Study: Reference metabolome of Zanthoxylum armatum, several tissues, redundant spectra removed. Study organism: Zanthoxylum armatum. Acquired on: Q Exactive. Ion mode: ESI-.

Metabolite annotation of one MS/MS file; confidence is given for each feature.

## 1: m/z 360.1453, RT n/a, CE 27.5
{"MZ": [288.0537, 280.2369, 189.8982, 128.8862, 61.9884, 59.0138], "int": [111, 56, 60, 63, 1000, 84], "label": ["", "", "", "", "", "C2H3O2-"]}
Identity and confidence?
The ion is C19H22NO6-. Estimated probability 0.99.

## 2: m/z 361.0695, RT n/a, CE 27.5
{"MZ": [164.0431, 163.0401, 139.0400, 137.0608, 137.0243, 120.0537, 119.0502, 70.9636, 61.9884, 59.0136], "int": [54, 1000, 89, 122, 105, 41, 788, 43, 201, 57], "label": ["", "C9H7O3-", "C7H7O3-", "C8H9O2-", "C7H5O3-", "", "C8H7O-", "", "", "C2H3O2-"]}
What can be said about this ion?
The ion is C15H18ClO8-. Estimated probability 0.99.

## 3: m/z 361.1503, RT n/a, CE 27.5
{"MZ": [361.1499, 319.2123, 301.2025, 199.0975, 179.0561, 161.0455, 155.1078, 111.0087, 75.0087, 59.0138], "int": [568, 535, 122, 364, 249, 176, 1000, 144, 228, 267], "label": ["C16H25O9- precursor", "", "", "C10H15O4-", "C6H11O6-", "C6H9O5-", "C9H15O2-", "C5H3O3-", "C2H3O3-", "C2H3O2-"]}
Which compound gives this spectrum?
Ion C16H25O9-, likely [M-H]- of C16H26O9; structure open. Estimated probability 0.98.

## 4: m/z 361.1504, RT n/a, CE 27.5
{"MZ": [361.1497, 319.2124, 301.2018, 199.0975, 179.0561, 161.0455, 155.1078, 75.0087, 73.0295, 59.0138], "int": [511, 425, 105, 320, 247, 152, 1000, 202, 119, 221], "label": ["C16H25O9- precursor", "", "", "C10H15O4-", "C6H11O6-", "C6H9O5-", "C9H15O2-", "C2H3O3-", "C3H5O2-", "C2H3O2-"]}
Annotation?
Ion C16H25O9-, likely [M-H]- of C16H26O9; structure open. Estimated probability 0.98.

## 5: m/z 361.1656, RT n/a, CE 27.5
{"MZ": [361.1666, 329.1393, 233.0817, 219.0659, 191.0345, 189.0924, 179.0350, 166.0264, 137.0245, 113.0610], "int": [1000, 144, 607, 147, 98, 88, 558, 76, 65, 76], "label": ["C20H25O6- precursor", "C19H21O5- loss of CH4O", "C13H13O4-", "C12H11O4-", "C10H7O4-", "C12H13O2-", "C9H7O4-", "", "C7H5O3-", "C6H9O2-"]}
What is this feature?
The ion is C20H25O6-. Estimated probability 0.99.
